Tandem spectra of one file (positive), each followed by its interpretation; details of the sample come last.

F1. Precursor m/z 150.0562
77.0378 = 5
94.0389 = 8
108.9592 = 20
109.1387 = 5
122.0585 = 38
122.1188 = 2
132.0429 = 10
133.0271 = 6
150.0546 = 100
Likely formula C8H7NO2 ([M+H]+, ion C8H8NO2+). Estimated probability 0.95. It comes off at 7.5 min.
Chance of each structure for C8H7NO2 [M+H]+: 2H-1,4-Benzoxazin-3(4H)-one, O=C1COc2ccccc2N1 0.28; 3,3a-dihydro-1H-indole-2,4-dione, O=C1CC2C(=O)C=CC=C2N1 0.05; dopaminechrome (keto form), O=C1C=C2CCNC2=CC1=O 0.04; something else 0.63
Fragment ions: 77.0378 = C6H5+ (C2H3NO2 lost); 122.0585 = C7H8NO+ (CO lost); 132.0429 = C8H6NO+ (H2O lost); 133.0271 = C8H5O2+ (NH3 lost); 150.0546 = precursor

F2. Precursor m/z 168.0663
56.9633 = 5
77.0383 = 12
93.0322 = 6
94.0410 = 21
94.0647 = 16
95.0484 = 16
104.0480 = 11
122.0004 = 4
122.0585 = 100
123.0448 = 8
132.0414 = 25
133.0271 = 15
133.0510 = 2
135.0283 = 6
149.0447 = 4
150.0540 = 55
Likely formula C8H9NO3 ([M+H]+, ion C8H10NO3+). Estimated probability 0.94. It comes off at 7.5 min.
Fragment ions: 77.0383 = C6H5+ (C2H5NO3 lost); 93.0322 = C6H5O+ (C2H5NO2 lost); 94.0410 = C6H6O+•; 94.0647 = C6H8N+ (C2H2O3 lost); 95.0484 = C6H7O+ (C2H3NO2 lost); 104.0480 = C7H6N+ (CH2O2 + H2O lost); 122.0585 = C7H8NO+ (CH2O2 lost); 133.0271 = C8H5O2+ (H2O + NH3 lost); 150.0540 = C8H8NO2+ (H2O lost)

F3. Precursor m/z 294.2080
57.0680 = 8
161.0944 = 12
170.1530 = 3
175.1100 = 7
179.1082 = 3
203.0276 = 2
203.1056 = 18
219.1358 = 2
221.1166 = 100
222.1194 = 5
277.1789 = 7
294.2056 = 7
Composition C17H28NO3+; not identified further. Likely class: Benzene and substituted derivatives. Estimated probability 1.00. It comes off at 7.5 min.
Fragment ions: 161.0944 = C11H13O+; 175.1100 = C12H15O+; 221.1166 = C13H17O3+ (C4H11N lost); 277.1789 = C17H25O3+ (NH3 lost); 294.2056 = precursor

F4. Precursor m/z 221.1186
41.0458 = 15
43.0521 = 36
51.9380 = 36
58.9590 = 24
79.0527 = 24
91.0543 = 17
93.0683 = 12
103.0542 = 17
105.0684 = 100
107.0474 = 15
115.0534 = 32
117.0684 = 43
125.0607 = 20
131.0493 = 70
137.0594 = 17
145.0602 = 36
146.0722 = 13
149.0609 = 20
Composition C13H17O3+; not identified further. Estimated probability 0.94. It comes off at 7.6 min.
Chance of each structure for C13H16O3 [M+H]+: 2-[[2-methoxy-4-[(E)-prop-1-enyl]phenoxy]methyl]oxirane, CC=Cc1ccc(OCC2CO2)c(OC)c1 0.13; something else 0.87
Fragment ions: 79.0527 = C6H7+; 91.0543 = C7H7+; 93.0683 = C7H9+; 103.0542 = C8H7+; 105.0684 = C8H9+; 107.0474 = C7H7O+; 115.0534 = C9H7+; 117.0684 = C9H9+; 137.0594 = C8H9O2+ (C5H8O lost); 146.0722 = C10H10O+•

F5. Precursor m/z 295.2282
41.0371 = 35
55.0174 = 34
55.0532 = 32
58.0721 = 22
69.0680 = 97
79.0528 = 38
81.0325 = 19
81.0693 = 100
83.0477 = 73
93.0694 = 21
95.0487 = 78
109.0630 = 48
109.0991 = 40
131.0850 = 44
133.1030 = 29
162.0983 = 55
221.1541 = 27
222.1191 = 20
Composition C18H31O3+; not identified further. Estimated probability 1.00. It comes off at 7.6 min.
Fragment ions: 55.0174 = C3H3O+; 55.0532 = C4H7+; 79.0528 = C6H7+; 81.0325 = C5H5O+; 81.0693 = C6H9+; 83.0477 = C5H7O+; 93.0694 = C7H9+; 95.0487 = C6H7O+; 131.0850 = C10H11+

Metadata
Sample origin: Aspergillus parvulus
MS platform: 6545 Q-TOF LC/MS
Sample metadata: setting: agar plate screening; strain: IBT 22039; medium: potato dextrose agar
Data set: Production of fungal quinones - problems and prospects MS data
